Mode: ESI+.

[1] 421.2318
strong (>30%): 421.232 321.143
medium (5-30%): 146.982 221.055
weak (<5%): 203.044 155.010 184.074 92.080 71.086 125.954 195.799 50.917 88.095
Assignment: Ion C18H39NaO7P+, likely [M+Na]+ of C18H39O7P; structure open. Likely class: Organic phosphoric acids and derivatives. Eluted at 14.6 min.
Candidates for C18H39O7P [M+Na]+, with the chance of each: Tri(butoxyethyl)phosphate, CCCCOCCOP(=O)(OCCOCCCC)OCCOCCCC (17%) | none of these (83%)
Peaks: 71.086 C5H11+ | 146.982 C2H5NaO4P+ | 203.044 C6H13NaO4P+ | 221.055 C6H15NaO5P+ | 321.143 C12H27NaO6P+ (loss of C6H12O) | 421.232 precursor

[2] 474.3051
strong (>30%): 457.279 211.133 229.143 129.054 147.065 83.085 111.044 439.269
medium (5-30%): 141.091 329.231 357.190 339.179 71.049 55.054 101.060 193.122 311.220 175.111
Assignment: Ion formula C24H44NO8+; adduct and structure open. Eluted at 14.7 min.
Peaks: 55.054 C4H7+ | 71.049 C4H7O+ | 83.085 C6H11+ | 101.060 C5H9O2+ | 111.044 C6H7O2+ | 129.054 C6H9O3+ | 141.091 C8H13O2+ | 147.065 C6H11O4+ | 175.111 C12H15O+ | 193.122 C12H17O2+ | 211.133 C12H19O3+ | 229.143 C12H21O4+ | 329.231 C18H33O5+ (loss of C6H11NO3) | 357.190 C18H29O7+ (loss of C6H15NO) | 439.269 C24H39O7+ (loss of H2O + NH3) | 457.279 C24H41O8+ (loss of NH3)

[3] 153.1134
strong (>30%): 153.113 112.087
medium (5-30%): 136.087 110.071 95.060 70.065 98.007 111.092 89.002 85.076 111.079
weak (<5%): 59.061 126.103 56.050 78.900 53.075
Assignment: Ion formula C7H13N4+; adduct and structure open. Eluted at 15.4 min.
Peaks: 56.050 C3H6N+ (loss of C4H7N3) | 59.061 C2H7N2+ (loss of C5H6N2) | 70.065 C4H8N+ (loss of C3H5N3) | 85.076 C4H9N2+ (loss of C3H4N2) | 95.060 C5H7N2+ (loss of C2H6N2) | 110.071 C5H8N3+ (loss of C2H5N) | 111.092 C6H11N2+ (loss of CH2N2) | 112.087 C5H10N3+ (loss of C2H3N) | 126.103 C6H12N3+ (loss of HCN) | 136.087 C7H10N3+ (loss of NH3) | 153.113 precursor

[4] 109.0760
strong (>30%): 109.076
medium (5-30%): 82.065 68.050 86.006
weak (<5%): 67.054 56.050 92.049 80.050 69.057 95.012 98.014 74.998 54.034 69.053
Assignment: Ion formula C6H9N2+; adduct and structure open. Eluted at 15.0 min.
Peaks: 54.034 C3H4N+ (loss of C3H5N) | 56.050 C3H6N+ (loss of C3H3N) | 67.054 C5H7+ (loss of CH2N2) | 68.050 C4H6N+ (loss of C2H3N) | 80.050 C5H6N+ (loss of CH3N) | 82.065 C5H8N+ (loss of HCN) | 92.049 C6H6N+ (loss of NH3) | 109.076 precursor

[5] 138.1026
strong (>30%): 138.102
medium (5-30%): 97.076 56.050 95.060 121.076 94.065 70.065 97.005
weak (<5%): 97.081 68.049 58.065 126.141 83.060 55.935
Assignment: Ion formula C7H12N3+; adduct and structure open. Eluted at 15.4 min.
Peaks: 56.050 C3H6N+ (loss of C4H6N2) | 58.065 C3H8N+ (loss of C4H4N2) | 68.049 C4H6N+ (loss of C3H6N2) | 70.065 C4H8N+ (loss of C3H4N2) | 83.060 C4H7N2+ (loss of C3H5N) | 94.065 C6H8N+ (loss of CH4N2) | 95.060 C5H7N2+ (loss of C2H5N) | 97.076 C5H9N2+ (loss of C2H3N) | 121.076 C7H9N2+ (loss of NH3) | 138.102 precursor

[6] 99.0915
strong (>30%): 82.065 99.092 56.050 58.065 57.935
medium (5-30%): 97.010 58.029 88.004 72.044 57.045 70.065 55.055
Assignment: Ion formula C5H11N2+; adduct and structure open. Eluted at 15.0 min.
Peaks: 55.055 C4H7+ (loss of CH4N2) | 56.050 C3H6N+ (loss of C2H5N) | 57.045 C2H5N2+ (loss of C3H6) | 58.065 C3H8N+ (loss of C2H3N) | 70.065 C4H8N+ (loss of CH3N) | 82.065 C5H8N+ (loss of NH3) | 99.092 precursor

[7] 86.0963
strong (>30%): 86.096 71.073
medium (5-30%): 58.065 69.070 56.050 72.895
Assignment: Ion formula C5H12N+; adduct and structure open. Eluted at 14.7 min.
Peaks: 56.050 C3H6N+ (loss of C2H6) | 58.065 C3H8N+ (loss of C2H4) | 69.070 C5H9+ (loss of NH3) | 86.096 precursor

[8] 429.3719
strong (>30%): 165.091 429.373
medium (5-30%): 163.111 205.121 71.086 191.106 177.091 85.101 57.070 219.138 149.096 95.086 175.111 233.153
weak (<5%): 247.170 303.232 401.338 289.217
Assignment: Ion formula C29H49O2+; adduct and structure open. Likely class: Prenol lipids. Eluted at 15.5 min.
Candidates, with the chance of each: Cc1c(C)c2c(c(C)c1O)C=CC(C)(CCCC(C)CCCC(C)CCCC(C)C)O2 as [M+H]+ (12%) | Tocopherylquinone, CC1=C(C)C(=O)C(CCC(C)(O)CCCC(C)CCCC(C)CCCC(C)C)=C(C)C1=O as [M+H-H2O]+ (9%) | Cc1c(C)c2c(c(C)c1O)CCC(C)(CCCC(C)CCCC(C)CCCC(C)(C)O)O2 as [M+H-H2O]+ (4%) | 13-hydroxy-alpha-tocopherol, Cc1c(C)c2c(c(C)c1O)CCC(C)(CCCC(C)CCCC(C)CCCC(C)CO)O2 as [M+H-H2O]+ (3%) | none of these (72%)
Peaks: 57.070 C4H9+ | 71.086 C5H11+ | 85.101 C6H13+ | 95.086 C7H11+ | 149.096 C10H13O+ | 163.111 C11H15O+ | 165.091 C10H13O2+ | 175.111 C12H15O+ | 177.091 C11H13O2+ | 191.106 C12H15O2+ | 205.121 C13H17O2+ | 219.138 C14H19O2+ | 233.153 C15H21O2+ (loss of C14H28) | 247.170 C16H23O2+ (loss of C13H26) | 429.373 precursor

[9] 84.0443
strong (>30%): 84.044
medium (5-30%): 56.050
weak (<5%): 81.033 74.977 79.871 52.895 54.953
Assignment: Ion C4H6NO+, likely [M+H]+ of C4H5NO; structure open. Eluted at 18.5 min.
Peaks: 56.050 C3H6N+ (loss of CO) | 84.044 precursor

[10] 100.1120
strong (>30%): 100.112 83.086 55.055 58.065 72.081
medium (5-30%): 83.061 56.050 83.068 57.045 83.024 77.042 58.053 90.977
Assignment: Ion C6H14N+, likely [M+H]+ of C6H13N; structure open. Eluted at 14.5 min.
Candidates for C6H13N [M+H]+, with the chance of each: Cyclohexylamine, NC1CCCCC1 (37%) | none of these (63%)
Peaks: 55.055 C4H7+ (loss of C2H7N) | 56.050 C3H6N+ (loss of C3H8) | 58.065 C3H8N+ (loss of C3H6) | 72.081 C4H10N+ (loss of C2H4) | 83.086 C6H11+ (loss of NH3) | 100.112 precursor

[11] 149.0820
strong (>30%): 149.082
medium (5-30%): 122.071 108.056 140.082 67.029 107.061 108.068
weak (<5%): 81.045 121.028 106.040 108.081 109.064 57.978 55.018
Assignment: Ion formula C7H9N4+; adduct and structure open. Eluted at 15.2 min.
Peaks: 67.029 C3H3N2+ (loss of C4H6N2) | 81.045 C4H5N2+ (loss of C3H4N2) | 106.040 C5H4N3+ (loss of C2H5N) | 107.061 C6H7N2+ (loss of CH2N2) | 108.056 C5H6N3+ (loss of C2H3N) | 108.068 C6H8N2+• | 109.064 C5H7N3+• | 122.071 C6H8N3+ (loss of HCN) | 149.082 precursor

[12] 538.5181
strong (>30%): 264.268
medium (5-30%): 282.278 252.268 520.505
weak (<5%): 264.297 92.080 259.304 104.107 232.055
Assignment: ceramide; Cer 18:1;O2/16:0; C34H67NO3; [M+H]+. Eluted at 15.2 min.
Peaks: 252.268 C17H34N+ | 264.268 C18H34N+ | 282.278 C18H36NO+

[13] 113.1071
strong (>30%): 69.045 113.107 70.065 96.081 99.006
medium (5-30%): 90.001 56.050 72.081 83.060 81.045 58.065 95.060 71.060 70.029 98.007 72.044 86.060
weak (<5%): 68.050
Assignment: Ion C6H13N2+, likely [M+H]+ of C6H12N2; structure open. Eluted at 14.7 min.
Peaks: 56.050 C3H6N+ (loss of C3H7N) | 58.065 C3H8N+ (loss of C3H5N) | 68.050 C4H6N+ (loss of C2H7N) | 69.045 C3H5N2+ (loss of C3H8) | 70.065 C4H8N+ (loss of C2H5N) | 71.060 C3H7N2+ (loss of C3H6) | 72.081 C4H10N+ (loss of C2H3N) | 83.060 C4H7N2+ (loss of C2H6) | 96.081 C6H10N+ (loss of NH3) | 113.107 precursor

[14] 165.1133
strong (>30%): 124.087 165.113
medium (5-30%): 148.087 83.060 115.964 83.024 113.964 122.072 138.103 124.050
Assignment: Ion formula C8H13N4+; adduct and structure open. Eluted at 15.1 min.
Peaks: 83.060 C4H7N2+ (loss of C4H6N2) | 122.072 C6H8N3+ (loss of C2H5N) | 124.087 C6H10N3+ (loss of C2H3N) | 138.103 C7H12N3+ (loss of HCN) | 148.087 C8H10N3+ (loss of NH3) | 165.113 precursor

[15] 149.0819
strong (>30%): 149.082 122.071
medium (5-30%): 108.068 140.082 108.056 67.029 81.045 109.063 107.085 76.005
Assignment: Ion formula C7H9N4+; adduct and structure open. Eluted at 17.2 min.
Peaks: 67.029 C3H3N2+ (loss of C4H6N2) | 76.005 C4N2+• | 81.045 C4H5N2+ (loss of C3H4N2) | 108.056 C5H6N3+ (loss of C2H3N) | 108.068 C6H8N2+• | 109.063 C5H7N3+• | 122.071 C6H8N3+ (loss of HCN) | 149.082 precursor

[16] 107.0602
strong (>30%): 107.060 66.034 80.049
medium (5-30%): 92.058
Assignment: Ion formula C6H7N2+; adduct and structure open. Eluted at 17.5 min.
Peaks: 66.034 C4H4N+ (loss of C2H3N) | 80.049 C5H6N+ (loss of HCN) | 107.060 precursor

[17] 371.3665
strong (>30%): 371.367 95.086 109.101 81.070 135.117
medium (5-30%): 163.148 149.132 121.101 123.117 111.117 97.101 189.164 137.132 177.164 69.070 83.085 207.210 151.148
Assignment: Ion formula C27H47+; adduct and structure open. Eluted at 17.8 min.
Peaks: 69.070 C5H9+ | 81.070 C6H9+ | 83.085 C6H11+ | 95.086 C7H11+ | 97.101 C7H13+ | 109.101 C8H13+ | 111.117 C8H15+ | 121.101 C9H13+ | 123.117 C9H15+ | 135.117 C10H15+ | 137.132 C10H17+ | 149.132 C11H17+ | 151.148 C11H19+ | 163.148 C12H19+ | 177.164 C13H21+ (loss of C14H26) | 189.164 C14H21+ (loss of C13H26) | 207.210 C15H27+ (loss of C12H20) | 371.367 precursor

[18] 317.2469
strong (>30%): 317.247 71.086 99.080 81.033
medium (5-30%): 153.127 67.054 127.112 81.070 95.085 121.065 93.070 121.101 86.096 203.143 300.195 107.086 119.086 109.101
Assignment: The ion is best explained as C21H33O2+. Eluted at 14.3 min.
Peaks: 67.054 C5H7+ | 71.086 C5H11+ | 81.033 C5H5O+ | 81.070 C6H9+ | 93.070 C7H9+ | 95.085 C7H11+ | 99.080 C6H11O+ | 107.086 C8H11+ | 109.101 C8H13+ | 119.086 C9H11+ (loss of C12H22O2) | 121.065 C8H9O+ (loss of C13H24O) | 121.101 C9H13+ (loss of C12H20O2) | 127.112 C8H15O+ (loss of C13H18O) | 153.127 C10H17O+ (loss of C11H16O) | 203.143 C14H19O+ (loss of C7H14O) | 317.247 precursor

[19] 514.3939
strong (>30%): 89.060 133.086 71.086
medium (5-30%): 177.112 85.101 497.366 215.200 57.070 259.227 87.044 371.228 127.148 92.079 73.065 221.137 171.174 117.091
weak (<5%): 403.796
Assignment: Ion C25H56NO9+, likely [M+NH4]+ of C25H52O9; structure open. Eluted at 14.6 min.
Candidates for C25H52O9 [M+NH4]+, with the chance of each: CCCCCCCCCOCCOCCOCCOCCOCCOCCOCCOCCO (46%) | CC(C)CCCCCCOCCOCCOCCOCCOCCOCCOCCOCCO (in silico) (3%) | none of these (51%)
Peaks: 57.070 C4H9+ | 71.086 C5H11+ | 73.065 C4H9O+ | 85.101 C6H13+ | 87.044 C4H7O2+ | 89.060 C4H9O2+ | 117.091 C6H13O2+ | 127.148 C9H19+ | 133.086 C6H13O3+ | 171.174 C11H23O+ | 177.112 C8H17O4+ | 215.200 C13H27O2+ | 259.227 C15H31O3+ | 371.228 C16H35O9+ (loss of C9H21N)

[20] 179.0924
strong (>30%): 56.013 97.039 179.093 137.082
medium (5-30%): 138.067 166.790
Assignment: Ion C8H11N4O+, likely [M+H]+ of C8H10N4O; structure open. Eluted at 16.5 min.
Peaks: 56.013 C2H2NO+ (loss of C6H9N3) | 97.039 C4H5N2O+ (loss of C4H6N2) | 137.082 C6H9N4+ (loss of C2H2O) | 138.067 C6H8N3O+ (loss of C2H3N) | 179.093 precursor

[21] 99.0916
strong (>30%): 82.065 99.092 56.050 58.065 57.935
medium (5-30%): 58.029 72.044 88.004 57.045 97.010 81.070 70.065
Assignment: Ion formula C5H11N2+; adduct and structure open. Eluted at 16.0 min.
Peaks: 56.050 C3H6N+ (loss of C2H5N) | 57.045 C2H5N2+ (loss of C3H6) | 58.065 C3H8N+ (loss of C2H3N) | 70.065 C4H8N+ (loss of CH3N) | 82.065 C5H8N+ (loss of NH3) | 99.092 precursor

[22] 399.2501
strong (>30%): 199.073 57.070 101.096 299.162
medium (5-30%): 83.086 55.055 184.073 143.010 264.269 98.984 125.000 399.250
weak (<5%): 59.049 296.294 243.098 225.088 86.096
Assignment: Tri(butoxyethyl)phosphate, CCCCOCCOP(=O)(OCCOCCCC)OCCOCCCC; C18H39O7P, [M+H]+. No standard was run. Eluted at 14.6 min.
Candidates for C18H39O7P [M+H]+, with the chance of each: Tri(butoxyethyl)phosphate, CCCCOCCOP(=O)(OCCOCCCC)OCCOCCCC (96%) | none of these (4%)
Peaks: 55.055 C4H7+ | 57.070 C4H9+ (piece *CCCC) | 59.049 C3H7O+ | 83.086 C6H11+ | 98.984 H4O4P+ | 101.096 C6H13O+ (piece *CCOCCCC) | 125.000 C2H6O4P+ | 143.010 C2H8O5P+ | 184.073 C9H12O4+• | 199.073 C6H16O5P+ | 299.162 C12H28O6P+ (piece *OP(=O)(OCCOCCCC)OCCOCCCC) | 399.250 precursor

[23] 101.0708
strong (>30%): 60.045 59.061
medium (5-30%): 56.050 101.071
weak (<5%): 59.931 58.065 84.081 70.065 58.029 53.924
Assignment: Ion formula C4H9N2O+; adduct and structure open. Eluted at 15.3 min.
Peaks: 56.050 C3H6N+ (loss of CH3NO) | 59.061 C2H7N2+ (loss of C2H2O) | 60.045 C2H6NO+ (loss of C2H3N) | 101.071 precursor

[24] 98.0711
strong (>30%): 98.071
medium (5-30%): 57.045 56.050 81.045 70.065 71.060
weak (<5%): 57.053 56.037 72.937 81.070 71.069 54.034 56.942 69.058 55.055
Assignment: Ion formula C4H8N3+; adduct and structure open. Eluted at 17.0 min.
Peaks: 54.034 C3H4N+ (loss of CH4N2) | 56.050 C3H6N+ (loss of CH2N2) | 57.045 C2H5N2+ (loss of C2H3N) | 71.060 C3H7N2+ (loss of HCN) | 81.045 C4H5N2+ (loss of NH3) | 98.071 precursor

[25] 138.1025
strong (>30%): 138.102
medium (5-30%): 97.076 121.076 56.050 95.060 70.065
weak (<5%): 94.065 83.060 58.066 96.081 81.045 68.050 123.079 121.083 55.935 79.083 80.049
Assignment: Ion formula C7H12N3+; adduct and structure open. Eluted at 14.5 min.
Peaks: 56.050 C3H6N+ (loss of C4H6N2) | 58.066 C3H8N+ (loss of C4H4N2) | 68.050 C4H6N+ (loss of C3H6N2) | 70.065 C4H8N+ (loss of C3H4N2) | 80.049 C5H6N+ (loss of C2H6N2) | 81.045 C4H5N2+ (loss of C3H7N) | 83.060 C4H7N2+ (loss of C3H5N) | 94.065 C6H8N+ (loss of CH4N2) | 95.060 C5H7N2+ (loss of C2H5N) | 96.081 C6H10N+ (loss of CH2N2) | 97.076 C5H9N2+ (loss of C2H3N) | 121.076 C7H9N2+ (loss of NH3) | 138.102 precursor

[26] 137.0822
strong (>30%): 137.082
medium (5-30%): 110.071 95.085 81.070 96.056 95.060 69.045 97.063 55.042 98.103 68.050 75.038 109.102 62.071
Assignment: Ion formula C6H9N4+; adduct and structure open. Eluted at 16.3 min.
Peaks: 68.050 C4H6N+ (loss of C2H3N3) | 69.045 C3H5N2+ (loss of C3H4N2) | 95.060 C5H7N2+ (loss of CH2N2) | 96.056 C4H6N3+ (loss of C2H3N) | 110.071 C5H8N3+ (loss of HCN) | 137.082 precursor

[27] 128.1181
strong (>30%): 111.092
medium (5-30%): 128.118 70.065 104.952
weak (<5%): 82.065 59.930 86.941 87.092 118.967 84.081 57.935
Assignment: Ion formula C6H14N3+; adduct and structure open. Eluted at 15.0 min.
Peaks: 70.065 C4H8N+ (loss of C2H6N2) | 111.092 C6H11N2+ (loss of NH3) | 128.118 precursor

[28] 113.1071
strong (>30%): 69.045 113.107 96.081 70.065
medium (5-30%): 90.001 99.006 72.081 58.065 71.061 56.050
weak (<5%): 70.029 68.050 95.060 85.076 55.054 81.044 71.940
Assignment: Ion C6H13N2+, likely [M+H]+ of C6H12N2; structure open. Eluted at 14.3 min.
Peaks: 55.054 C4H7+ (loss of C2H6N2) | 56.050 C3H6N+ (loss of C3H7N) | 58.065 C3H8N+ (loss of C3H5N) | 68.050 C4H6N+ (loss of C2H7N) | 69.045 C3H5N2+ (loss of C3H8) | 70.065 C4H8N+ (loss of C2H5N) | 71.061 C3H7N2+ (loss of C3H6) | 72.081 C4H10N+ (loss of C2H3N) | 85.076 C4H9N2+ (loss of C2H4) | 96.081 C6H10N+ (loss of NH3) | 113.107 precursor

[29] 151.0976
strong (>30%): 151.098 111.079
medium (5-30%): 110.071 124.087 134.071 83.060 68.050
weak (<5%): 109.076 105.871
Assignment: Ion formula C7H11N4+; adduct and structure open. Eluted at 14.9 min.
Peaks: 68.050 C4H6N+ (loss of C3H5N3) | 83.060 C4H7N2+ (loss of C3H4N2) | 109.076 C6H9N2+ (loss of CH2N2) | 110.071 C5H8N3+ (loss of C2H3N) | 124.087 C6H10N3+ (loss of HCN) | 134.071 C7H8N3+ (loss of NH3) | 151.098 precursor

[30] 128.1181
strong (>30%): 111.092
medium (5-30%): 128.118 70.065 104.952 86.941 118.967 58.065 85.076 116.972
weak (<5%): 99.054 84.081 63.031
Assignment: Ion formula C6H14N3+; adduct and structure open. Eluted at 16.1 min.
Peaks: 58.065 C3H8N+ (loss of C3H6N2) | 70.065 C4H8N+ (loss of C2H6N2) | 84.081 C5H10N+ (loss of CH4N2) | 85.076 C4H9N2+ (loss of C2H5N) | 111.092 C6H11N2+ (loss of NH3) | 128.118 precursor

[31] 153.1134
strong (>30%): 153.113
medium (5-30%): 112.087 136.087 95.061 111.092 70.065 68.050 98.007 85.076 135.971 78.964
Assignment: Ion formula C7H13N4+; adduct and structure open. Eluted at 14.9 min.
Peaks: 68.050 C4H6N+ (loss of C3H7N3) | 70.065 C4H8N+ (loss of C3H5N3) | 85.076 C4H9N2+ (loss of C3H4N2) | 95.061 C5H7N2+ (loss of C2H6N2) | 111.092 C6H11N2+ (loss of CH2N2) | 112.087 C5H10N3+ (loss of C2H3N) | 136.087 C7H10N3+ (loss of NH3) | 153.113 precursor

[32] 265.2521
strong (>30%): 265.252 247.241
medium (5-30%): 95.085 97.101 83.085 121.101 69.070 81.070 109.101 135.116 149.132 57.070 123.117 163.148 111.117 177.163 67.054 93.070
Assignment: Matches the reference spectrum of FA 18:1: C18H34O2, ion [M+H-H2O]+. Eluted at 15.0 min.
Peaks: 57.070 C4H9+ | 67.054 C5H7+ (loss of C13H26O) | 69.070 C5H9+ (loss of C13H24O) | 81.070 C6H9+ (loss of C12H24O) | 83.085 C6H11+ (loss of C12H22O) | 93.070 C7H9+ (loss of C11H24O) | 95.085 C7H11+ (loss of C11H22O) | 97.101 C7H13+ (loss of C11H20O) | 109.101 C8H13+ (loss of C10H20O) | 111.117 C8H15+ (loss of C10H18O) | 121.101 C9H13+ (loss of C9H20O) | 123.117 C9H15+ (loss of C9H18O) | 135.116 C10H15+ (loss of C8H18O) | 149.132 C11H17+ (loss of C7H16O) | 163.148 C12H19+ (loss of C6H14O) | 177.163 C13H21+ (loss of C5H12O) | 247.241 C18H31+ (loss of H2O) | 265.252 precursor

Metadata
Organism or sample type: Homo sapiens
Preparation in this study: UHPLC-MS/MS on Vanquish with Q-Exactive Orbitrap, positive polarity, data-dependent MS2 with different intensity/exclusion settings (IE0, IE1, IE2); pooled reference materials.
Sample metadata: treatment: omnivore diet; material: stool; method: LC-MS/MS positive, data-dependent MS2 setting IE1; extract: lyophilized
Title: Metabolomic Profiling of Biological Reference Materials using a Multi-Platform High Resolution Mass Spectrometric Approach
Keywords: Metabolomics, Biofluid
